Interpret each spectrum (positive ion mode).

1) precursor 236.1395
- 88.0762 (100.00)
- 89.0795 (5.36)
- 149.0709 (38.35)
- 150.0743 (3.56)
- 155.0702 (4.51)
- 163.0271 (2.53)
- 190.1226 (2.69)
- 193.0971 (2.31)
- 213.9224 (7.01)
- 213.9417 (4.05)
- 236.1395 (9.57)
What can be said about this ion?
C12H18N3O2+; most likely C12H17N3O2 as [M+H]+. No structure assigned. (p = 0.96). It comes off at 1.0 min.
Assigned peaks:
236.1395: C12H18N3O2+ (precursor)
149.0709: C8H9N2O+ loss of C4H9NO
88.0762: C4H10NO+
Chance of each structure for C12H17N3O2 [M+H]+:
N-(3-amino-4-methylphenyl)morpholine-4-carboxamide, Cc1ccc(NC(=O)N2CCOCC2)cc1N 23%
N-(5-amino-2-methylphenyl)morpholine-4-carboxamide, Cc1ccc(N)cc1NC(=O)N1CCOCC1 5%
other 72%

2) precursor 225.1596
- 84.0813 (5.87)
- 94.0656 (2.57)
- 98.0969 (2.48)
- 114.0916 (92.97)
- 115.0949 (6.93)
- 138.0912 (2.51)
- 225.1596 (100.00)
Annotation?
C12H21N2O2+; most likely C12H20N2O2 as [M+H]+. No structure assigned. (p = 0.97). It comes off at 1.0 min.
Assigned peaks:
225.1596: C12H21N2O2+ (precursor)
114.0916: C6H12NO+
84.0813: C5H10N+

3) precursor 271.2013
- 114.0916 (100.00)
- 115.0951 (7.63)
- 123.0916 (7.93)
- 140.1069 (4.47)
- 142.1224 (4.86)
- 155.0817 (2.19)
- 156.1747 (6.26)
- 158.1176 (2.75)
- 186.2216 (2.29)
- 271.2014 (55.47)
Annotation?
Ion formula probably C14H27N2O3+. Another ion of the same compound would help confirm this. (p = 0.70). It comes off at 1.3 min.
Assigned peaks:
271.2014: C14H27N2O3+ (precursor)
156.1747: C10H22N+
142.1224: C8H16NO+
140.1069: C8H14NO+
123.0916: C7H11N2+
114.0916: C6H12NO+

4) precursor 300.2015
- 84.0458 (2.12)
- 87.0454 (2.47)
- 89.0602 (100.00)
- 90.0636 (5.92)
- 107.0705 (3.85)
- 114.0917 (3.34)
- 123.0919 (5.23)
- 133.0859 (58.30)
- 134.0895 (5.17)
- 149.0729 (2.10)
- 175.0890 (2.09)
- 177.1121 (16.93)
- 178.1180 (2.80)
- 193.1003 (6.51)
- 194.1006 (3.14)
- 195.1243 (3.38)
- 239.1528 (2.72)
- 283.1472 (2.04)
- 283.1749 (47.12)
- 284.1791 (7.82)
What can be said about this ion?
Hexaethylene glycol, OCCOCCOCCOCCOCCOCCO; C12H26O7, [M+NH4]+. No standard was run. (p = 0.93). It comes off at 1.5 min.
Assigned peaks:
283.1749: C12H27O7+ loss of NH3
133.0859: C6H13O3+ (*CCOCCOCCO)
89.0602: C4H9O2+ (*CCOCCO)
Chance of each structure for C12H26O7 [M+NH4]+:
Hexaethylene glycol, OCCOCCOCCOCCOCCOCCO 93%
other 7%

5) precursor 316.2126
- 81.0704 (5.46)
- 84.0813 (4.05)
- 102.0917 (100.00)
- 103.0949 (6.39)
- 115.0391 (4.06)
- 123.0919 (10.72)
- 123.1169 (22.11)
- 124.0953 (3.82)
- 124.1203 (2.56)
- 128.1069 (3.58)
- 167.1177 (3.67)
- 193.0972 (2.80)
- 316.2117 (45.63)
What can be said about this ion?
C16H30NO5+; most likely C16H29NO5 as [M+H]+. No structure assigned. (p = 0.92). It comes off at 1.7 min.
Assigned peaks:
316.2117: C16H30NO5+ (precursor)
123.1169: C9H15+
115.0391: C5H7O3+
102.0917: C5H12NO+
84.0813: C5H10N+
81.0704: C6H9+
Chance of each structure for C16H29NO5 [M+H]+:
COC(=O)CCC(=O)OCCN1C(C)(C)CC(O)CC1(C)C 11%
CC1(C)CC(OC(=O)CCCC(=O)O)CC(C)(C)N1CCO (in silico) 3%
COC(=O)CCC(=O)OC1CC(C)(C)N(CCO)C(C)(C)C1 (in silico) 3%
other 83%

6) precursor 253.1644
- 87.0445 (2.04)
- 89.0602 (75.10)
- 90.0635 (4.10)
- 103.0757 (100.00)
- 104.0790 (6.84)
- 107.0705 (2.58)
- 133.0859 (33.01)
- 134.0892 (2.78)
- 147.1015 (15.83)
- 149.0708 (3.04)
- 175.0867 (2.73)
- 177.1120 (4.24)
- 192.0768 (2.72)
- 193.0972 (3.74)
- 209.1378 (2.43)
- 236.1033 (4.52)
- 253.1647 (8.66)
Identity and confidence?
Composition C11H25O6+; not identified further. (p = 1.00). It comes off at 1.8 min.
Assigned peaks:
253.1647: C11H25O6+ (precursor)
177.1120: C8H17O4+ loss of C3H8O2
147.1015: C7H15O3+
133.0859: C6H13O3+
103.0757: C5H11O2+
89.0602: C4H9O2+

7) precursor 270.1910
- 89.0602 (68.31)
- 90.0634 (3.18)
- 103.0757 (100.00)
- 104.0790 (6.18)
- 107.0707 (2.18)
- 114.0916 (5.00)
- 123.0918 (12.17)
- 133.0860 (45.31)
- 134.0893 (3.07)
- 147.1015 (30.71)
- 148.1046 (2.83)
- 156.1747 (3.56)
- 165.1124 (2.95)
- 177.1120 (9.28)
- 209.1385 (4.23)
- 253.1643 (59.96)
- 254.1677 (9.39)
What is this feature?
2,5,8,11,14-Pentaoxahexadecan-16-ol, COCCOCCOCCOCCOCCO; C11H24O6, [M+NH4]+. No standard was run. Likely class: Organooxygen compounds. (p = 0.94). It comes off at 1.8 min.
Assigned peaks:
253.1643: C11H25O6+ loss of NH3
209.1385: C9H21O5+ loss of C2H7NO
177.1120: C8H17O4+ loss of C3H11NO2
147.1015: C7H15O3+ (*CCOCCOCCOC)
133.0860: C6H13O3+
103.0757: C5H11O2+ (*CCOCCOC)
89.0602: C4H9O2+
Chance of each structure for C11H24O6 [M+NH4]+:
2,5,8,11,14-Pentaoxahexadecan-16-ol, COCCOCCOCCOCCOCCO 94%
other 6%

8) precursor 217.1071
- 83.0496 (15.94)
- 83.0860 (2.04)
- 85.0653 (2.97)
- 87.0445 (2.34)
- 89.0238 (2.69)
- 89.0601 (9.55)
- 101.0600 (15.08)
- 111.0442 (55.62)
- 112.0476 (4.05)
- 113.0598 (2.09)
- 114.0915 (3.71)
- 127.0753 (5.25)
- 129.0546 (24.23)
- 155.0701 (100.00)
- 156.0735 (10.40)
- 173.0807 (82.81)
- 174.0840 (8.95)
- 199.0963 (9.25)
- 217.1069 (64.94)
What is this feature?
Composition C10H17O5+; not identified further. (p = 0.99). It comes off at 1.8 min.
Assigned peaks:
217.1069: C10H17O5+ (precursor)
199.0963: C10H15O4+ loss of H2O
129.0546: C6H9O3+ loss of C4H8O2
127.0753: C7H11O2+ loss of C3H6O3
111.0442: C6H7O2+
101.0600: C5H9O2+
89.0601: C4H9O2+
83.0496: C5H7O+

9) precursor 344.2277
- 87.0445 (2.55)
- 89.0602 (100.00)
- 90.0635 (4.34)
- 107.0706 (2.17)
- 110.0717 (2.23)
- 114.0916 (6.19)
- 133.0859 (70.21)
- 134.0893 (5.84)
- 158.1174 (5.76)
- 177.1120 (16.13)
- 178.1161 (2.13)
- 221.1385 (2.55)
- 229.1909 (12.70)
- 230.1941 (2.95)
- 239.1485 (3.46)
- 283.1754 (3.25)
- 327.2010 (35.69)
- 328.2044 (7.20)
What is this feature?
heptaethylene glycol, OCCOCCOCCOCCOCCOCCOCCO; C14H30O8, [M+NH4]+. No standard was run. Likely class: Organooxygen compounds. (p = 0.95). It comes off at 1.8 min.
Assigned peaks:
327.2010: C14H31O8+ loss of NH3
177.1120: C8H17O4+ (*CCOCCOCCOCCO)
158.1174: C8H16NO2+
133.0859: C6H13O3+ (*CCOCCOCCO)
89.0602: C4H9O2+ (*CCOCCO)
Chance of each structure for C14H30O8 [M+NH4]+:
heptaethylene glycol, OCCOCCOCCOCCOCCOCCOCCO 95%
other 5%

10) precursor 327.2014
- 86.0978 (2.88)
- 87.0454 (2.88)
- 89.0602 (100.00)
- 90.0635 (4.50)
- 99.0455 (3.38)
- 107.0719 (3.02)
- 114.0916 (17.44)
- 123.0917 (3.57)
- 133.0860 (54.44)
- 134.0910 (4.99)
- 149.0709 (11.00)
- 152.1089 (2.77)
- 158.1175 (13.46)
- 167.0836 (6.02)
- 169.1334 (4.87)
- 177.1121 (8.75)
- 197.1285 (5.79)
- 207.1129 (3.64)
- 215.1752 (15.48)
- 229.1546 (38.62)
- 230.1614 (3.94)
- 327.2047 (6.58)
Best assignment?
heptaethylene glycol, OCCOCCOCCOCCOCCOCCOCCO; C14H30O8, [M+H]+. No standard was run. (p = 1.00). It comes off at 1.9 min.
Assigned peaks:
327.2047: C14H31O8+ (precursor)
177.1121: C8H17O4+ (*CCOCCOCCOCCO)
133.0860: C6H13O3+ (*CCOCCOCCO)
89.0602: C4H9O2+ (*CCOCCO)
Chance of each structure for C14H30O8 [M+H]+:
heptaethylene glycol, OCCOCCOCCOCCOCCOCCOCCO 100%
other 0%

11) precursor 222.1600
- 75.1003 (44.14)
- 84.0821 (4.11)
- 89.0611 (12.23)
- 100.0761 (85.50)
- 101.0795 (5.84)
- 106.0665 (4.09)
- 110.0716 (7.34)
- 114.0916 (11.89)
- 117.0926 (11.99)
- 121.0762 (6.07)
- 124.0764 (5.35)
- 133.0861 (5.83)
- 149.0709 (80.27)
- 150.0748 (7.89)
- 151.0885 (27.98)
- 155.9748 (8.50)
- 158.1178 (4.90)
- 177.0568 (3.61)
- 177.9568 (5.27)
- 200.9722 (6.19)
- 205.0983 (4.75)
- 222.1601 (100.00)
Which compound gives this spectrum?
C12H20N3O+; most likely C12H19N3O as [M+H]+. No structure assigned. (p = 0.97). It comes off at 1.9 min.
Assigned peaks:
222.1601: C12H20N3O+ (precursor)
149.0709: C8H9N2O+ loss of C4H11N
124.0764: C7H10NO+ loss of C5H10N2
121.0762: C7H9N2+
114.0916: C6H12NO+
110.0716: C5H8N3+
100.0761: C5H10NO+
Chance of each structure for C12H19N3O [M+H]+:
3-(3-amino-4-methylphenyl)-1,1-diethylurea, CCN(CC)C(=O)Nc1ccc(C)c(N)c1 12%
3-(3-amino-2-methylphenyl)-1,1-diethylurea, CCN(CC)C(=O)Nc1cccc(N)c1C 11%
3-(5-amino-2-methylphenyl)-1,1-diethylurea, CCN(CC)C(=O)Nc1cc(N)ccc1C 8%
other 69%

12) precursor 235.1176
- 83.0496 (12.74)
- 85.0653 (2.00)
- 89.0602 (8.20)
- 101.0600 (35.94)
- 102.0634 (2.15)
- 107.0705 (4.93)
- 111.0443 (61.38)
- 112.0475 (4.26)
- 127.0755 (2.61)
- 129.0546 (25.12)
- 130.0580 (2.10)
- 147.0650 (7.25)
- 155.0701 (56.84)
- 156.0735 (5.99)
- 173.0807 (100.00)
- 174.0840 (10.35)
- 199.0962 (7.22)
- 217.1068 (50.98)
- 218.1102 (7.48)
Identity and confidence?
C10H19O6+; most likely C10H18O6 as [M+H]+. No structure assigned. (p = 1.00). It comes off at 1.9 min.
Assigned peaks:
217.1068: C10H17O5+ loss of H2O
199.0962: C10H15O4+ loss of 2 H2O
147.0650: C6H11O4+ loss of C4H8O2
129.0546: C6H9O3+
111.0443: C6H7O2+
107.0705: C4H11O3+
101.0600: C5H9O2+
89.0602: C4H9O2+
83.0496: C5H7O+
Chance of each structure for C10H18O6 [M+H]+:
6-[2-(2-hydroxyethoxy)ethoxy]-6-oxohexanoic acid, O=C(O)CCCCC(=O)OCCOCCO 52%
bis(2-hydroxyethyl) hexanedioate, O=C(CCCCC(=O)OCCO)OCCO 18%
other 30%

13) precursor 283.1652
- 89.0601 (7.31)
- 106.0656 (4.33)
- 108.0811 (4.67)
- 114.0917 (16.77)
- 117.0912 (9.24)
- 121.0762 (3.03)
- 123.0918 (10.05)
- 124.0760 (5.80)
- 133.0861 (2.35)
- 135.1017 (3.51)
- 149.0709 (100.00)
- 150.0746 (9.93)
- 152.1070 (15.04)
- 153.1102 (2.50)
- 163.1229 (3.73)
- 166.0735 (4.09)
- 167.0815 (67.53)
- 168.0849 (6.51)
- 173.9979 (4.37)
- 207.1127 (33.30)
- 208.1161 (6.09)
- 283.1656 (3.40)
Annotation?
C14H23N2O4+; most likely C14H22N2O4 as [M+H]+. No structure assigned. Likely class: Benzene and substituted derivatives. (p = 0.97). It comes off at 1.9 min.
Assigned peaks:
283.1656: C14H23N2O4+ (precursor)
207.1127: C11H15N2O2+ loss of C3H8O2
167.0815: C8H11N2O2+
152.1070: C9H14NO+
149.0709: C8H9N2O+
124.0760: C7H10NO+
123.0918: C7H11N2+
117.0912: C6H13O2+
114.0917: C6H12NO+
108.0811: C7H10N+
106.0656: C7H8N+

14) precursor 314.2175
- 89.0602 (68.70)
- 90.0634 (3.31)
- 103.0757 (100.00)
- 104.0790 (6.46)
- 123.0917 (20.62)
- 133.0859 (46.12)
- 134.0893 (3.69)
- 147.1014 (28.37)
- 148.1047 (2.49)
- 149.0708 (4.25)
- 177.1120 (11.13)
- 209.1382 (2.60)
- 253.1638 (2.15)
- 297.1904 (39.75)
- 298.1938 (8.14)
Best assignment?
C13H32NO7+; most likely C13H28O7 as [M+NH4]+. No structure assigned. Likely class: Organooxygen compounds. (p = 1.00). It comes off at 2.0 min.
Assigned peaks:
297.1904: C13H29O7+ loss of NH3
147.1014: C7H15O3+
133.0859: C6H13O3+
103.0757: C5H11O2+
89.0602: C4H9O2+
Chance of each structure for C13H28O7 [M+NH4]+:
hexaethylene glycol monomethyl ether, COCCOCCOCCOCCOCCOCCO 50%
other 50%

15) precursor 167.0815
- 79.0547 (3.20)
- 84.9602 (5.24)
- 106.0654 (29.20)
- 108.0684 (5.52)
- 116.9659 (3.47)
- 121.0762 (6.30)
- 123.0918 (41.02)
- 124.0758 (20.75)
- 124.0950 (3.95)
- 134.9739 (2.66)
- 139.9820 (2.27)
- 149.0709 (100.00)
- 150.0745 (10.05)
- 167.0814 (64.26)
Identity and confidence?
Composition C8H11N2O2+; not identified further. (p = 1.00). It comes off at 2.1 min.
Assigned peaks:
167.0814: C8H11N2O2+ (precursor)
149.0709: C8H9N2O+ loss of H2O
124.0758: C7H10NO+ loss of HNCO
123.0918: C7H11N2+ loss of CO2
121.0762: C7H9N2+ loss of CH2O2
106.0654: C7H8N+ loss of CH3NO2

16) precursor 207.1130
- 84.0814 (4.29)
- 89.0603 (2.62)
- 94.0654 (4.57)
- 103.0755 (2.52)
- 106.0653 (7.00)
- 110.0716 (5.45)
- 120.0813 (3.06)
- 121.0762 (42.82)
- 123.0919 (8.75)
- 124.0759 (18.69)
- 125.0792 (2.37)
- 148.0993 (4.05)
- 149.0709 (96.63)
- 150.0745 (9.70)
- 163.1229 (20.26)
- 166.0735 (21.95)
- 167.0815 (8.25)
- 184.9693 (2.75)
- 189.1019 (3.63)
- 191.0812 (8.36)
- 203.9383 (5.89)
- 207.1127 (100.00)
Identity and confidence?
Composition C11H15N2O2+; not identified further. (p = 1.00). It comes off at 2.2 min.
Assigned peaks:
207.1127: C11H15N2O2+ (precursor)
191.0812: C10H11N2O2+ loss of CH4
167.0815: C8H11N2O2+ loss of C3H4
166.0735: C8H10N2O2+•
163.1229: C10H15N2+ loss of CO2
149.0709: C8H9N2O+ loss of C3H6O
124.0759: C7H10NO+ loss of C4H5NO
123.0919: C7H11N2+ loss of C4H4O2
121.0762: C7H9N2+ loss of C4H6O2
106.0653: C7H8N+
94.0654: C6H8N+
84.0814: C5H10N+

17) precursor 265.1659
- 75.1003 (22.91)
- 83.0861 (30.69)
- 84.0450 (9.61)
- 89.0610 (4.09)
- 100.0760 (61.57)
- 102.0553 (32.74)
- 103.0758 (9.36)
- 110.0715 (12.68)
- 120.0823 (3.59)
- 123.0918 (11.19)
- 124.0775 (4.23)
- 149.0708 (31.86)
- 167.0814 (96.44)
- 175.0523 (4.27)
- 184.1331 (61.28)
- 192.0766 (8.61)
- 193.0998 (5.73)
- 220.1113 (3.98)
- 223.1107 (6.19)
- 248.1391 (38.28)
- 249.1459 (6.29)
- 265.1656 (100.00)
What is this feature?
C13H21N4O2+; most likely C13H20N4O2 as [M+H]+. No structure assigned. (p = 0.73). It comes off at 2.2 min.
Assigned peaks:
265.1656: C13H21N4O2+ (precursor)
248.1391: C13H18N3O2+ loss of NH3
192.0766: C9H10N3O2+ loss of C4H11N
184.1331: C10H18NO2+ loss of C3H3N3
167.0814: C8H11N2O2+ loss of C5H10N2
149.0708: C8H9N2O+
123.0918: C7H11N2+
110.0715: C5H8N3+
103.0758: C5H11O2+
102.0553: C4H8NO2+
100.0760: C5H10NO+
84.0450: C4H6NO+
83.0861: C6H11+

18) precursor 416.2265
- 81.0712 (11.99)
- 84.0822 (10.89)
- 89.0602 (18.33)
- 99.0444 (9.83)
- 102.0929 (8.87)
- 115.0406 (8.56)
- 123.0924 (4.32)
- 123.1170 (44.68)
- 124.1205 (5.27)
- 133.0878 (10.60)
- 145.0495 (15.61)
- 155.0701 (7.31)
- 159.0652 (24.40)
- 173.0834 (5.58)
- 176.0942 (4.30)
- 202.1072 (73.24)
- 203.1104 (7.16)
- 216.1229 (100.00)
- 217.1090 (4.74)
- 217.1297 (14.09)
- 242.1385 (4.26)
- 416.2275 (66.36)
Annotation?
C20H34NO8+; most likely C20H33NO8 as [M+H]+. No structure assigned. (p = 0.95). It comes off at 2.3 min.
Assigned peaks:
416.2275: C20H34NO8+ (precursor)
242.1385: C12H20NO4+
216.1229: C10H18NO4+
202.1072: C9H16NO4+
159.0652: C7H11O4+
145.0495: C6H9O4+
123.1170: C9H15+
99.0444: C5H7O2+
89.0602: C4H9O2+

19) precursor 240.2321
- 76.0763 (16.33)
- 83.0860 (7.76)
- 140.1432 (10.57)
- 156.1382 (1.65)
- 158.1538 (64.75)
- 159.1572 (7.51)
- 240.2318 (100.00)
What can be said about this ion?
Composition C15H30NO+; not identified further. Likely class: Organonitrogen compounds. (p = 1.00). It comes off at 2.3 min.
Assigned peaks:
240.2318: C15H30NO+ (precursor)
158.1538: C9H20NO+ loss of C6H10
140.1432: C9H18N+
83.0860: C6H11+
76.0763: C3H10NO+

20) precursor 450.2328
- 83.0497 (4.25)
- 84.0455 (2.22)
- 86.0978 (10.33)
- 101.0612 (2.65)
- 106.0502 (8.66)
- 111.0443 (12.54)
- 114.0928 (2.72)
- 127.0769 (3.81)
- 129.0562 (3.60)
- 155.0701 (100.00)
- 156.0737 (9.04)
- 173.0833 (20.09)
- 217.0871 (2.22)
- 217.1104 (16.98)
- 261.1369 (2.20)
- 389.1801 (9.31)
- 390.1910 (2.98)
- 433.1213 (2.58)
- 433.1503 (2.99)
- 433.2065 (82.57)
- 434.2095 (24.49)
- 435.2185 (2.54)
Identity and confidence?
Composition C20H36NO10+; not identified further. (p = 0.99). It comes off at 2.3 min.
Assigned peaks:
433.2065: C20H33O10+ loss of NH3
389.1801: C18H29O9+ loss of C2H7NO
217.1104: C13H15NO2+•
111.0443: C6H7O2+
83.0497: C5H7O+

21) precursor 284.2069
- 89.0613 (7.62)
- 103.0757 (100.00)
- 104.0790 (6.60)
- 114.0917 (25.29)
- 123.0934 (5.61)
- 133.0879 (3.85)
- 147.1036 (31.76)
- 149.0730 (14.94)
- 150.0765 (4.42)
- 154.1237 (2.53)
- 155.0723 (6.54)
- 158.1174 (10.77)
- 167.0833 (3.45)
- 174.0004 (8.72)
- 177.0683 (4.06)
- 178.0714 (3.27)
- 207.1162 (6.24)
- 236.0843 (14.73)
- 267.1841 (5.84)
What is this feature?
Composition C12H30NO6+; not identified further. Another ion of the same compound would help confirm this. (p = 0.94). It comes off at 2.3 min.
Assigned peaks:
103.0757: C5H11O2+

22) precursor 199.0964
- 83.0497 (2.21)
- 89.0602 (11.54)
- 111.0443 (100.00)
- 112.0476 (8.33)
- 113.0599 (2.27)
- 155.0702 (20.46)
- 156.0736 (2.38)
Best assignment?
Composition C10H15O4+; not identified further. (p = 1.00). It comes off at 2.4 min.
Assigned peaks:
111.0443: C6H7O2+ loss of C4H8O2
89.0602: C4H9O2+

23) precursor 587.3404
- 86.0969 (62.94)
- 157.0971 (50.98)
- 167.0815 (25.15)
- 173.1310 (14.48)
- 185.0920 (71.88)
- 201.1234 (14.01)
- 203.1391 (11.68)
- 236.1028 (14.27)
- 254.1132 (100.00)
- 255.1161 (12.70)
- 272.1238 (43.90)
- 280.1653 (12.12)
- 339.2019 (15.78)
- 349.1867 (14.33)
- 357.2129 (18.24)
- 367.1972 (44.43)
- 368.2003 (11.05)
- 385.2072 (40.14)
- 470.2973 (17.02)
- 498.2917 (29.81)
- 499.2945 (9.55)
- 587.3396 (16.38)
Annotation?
C26H47N6O9+; most likely C26H46N6O9 as [M+H]+. No structure assigned. Likely class: Polypeptides. (p = 0.97). It comes off at 2.4 min.
Assigned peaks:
587.3396: C26H47N6O9+ (precursor)
498.2917: C23H40N5O7+ loss of C3H7NO2
470.2973: C22H40N5O6+
339.2019: C15H31O8+
236.1028: C11H14N3O3+
203.1391: C9H19N2O3+
201.1234: C9H17N2O3+
185.0920: C8H13N2O3+
167.0815: C8H11N2O2+
157.0971: C7H13N2O2+
86.0969: C5H12N+

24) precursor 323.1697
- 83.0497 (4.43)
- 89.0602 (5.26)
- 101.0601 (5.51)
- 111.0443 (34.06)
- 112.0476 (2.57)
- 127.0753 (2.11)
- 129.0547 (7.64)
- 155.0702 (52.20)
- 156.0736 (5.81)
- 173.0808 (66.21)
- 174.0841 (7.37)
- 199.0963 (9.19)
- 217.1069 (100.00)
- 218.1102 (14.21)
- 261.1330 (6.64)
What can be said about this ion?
Composition C14H27O8+; not identified further. Likely class: Fatty Acyls. (p = 0.98). It comes off at 2.4 min.
Assigned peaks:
261.1330: C12H21O6+ loss of C2H6O2
217.1069: C10H17O5+
129.0547: C6H9O3+
111.0443: C6H7O2+
101.0601: C5H9O2+
89.0602: C4H9O2+
83.0497: C5H7O+

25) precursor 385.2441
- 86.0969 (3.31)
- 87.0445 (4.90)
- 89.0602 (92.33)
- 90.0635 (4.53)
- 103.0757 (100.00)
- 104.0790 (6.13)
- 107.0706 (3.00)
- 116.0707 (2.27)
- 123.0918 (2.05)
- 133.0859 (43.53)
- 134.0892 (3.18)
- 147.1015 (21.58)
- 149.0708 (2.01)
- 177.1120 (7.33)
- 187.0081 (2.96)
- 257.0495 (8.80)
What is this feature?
Composition C17H37O9+; not identified further. (p = 1.00). It comes off at 2.4 min.
Assigned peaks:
177.1120: C8H17O4+
147.1015: C7H15O3+
133.0859: C6H13O3+
103.0757: C5H11O2+
89.0602: C4H9O2+
87.0445: C4H7O2+

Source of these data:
Organism or sample type: Homo sapiens
Acquired on: Q Exactive
Study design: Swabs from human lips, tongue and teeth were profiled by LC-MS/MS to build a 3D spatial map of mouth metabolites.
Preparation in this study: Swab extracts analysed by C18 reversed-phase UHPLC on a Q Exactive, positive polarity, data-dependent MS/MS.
Material: mouth swab
Method: C18 RP-UHPLC, Q Exactive, positive mode
Data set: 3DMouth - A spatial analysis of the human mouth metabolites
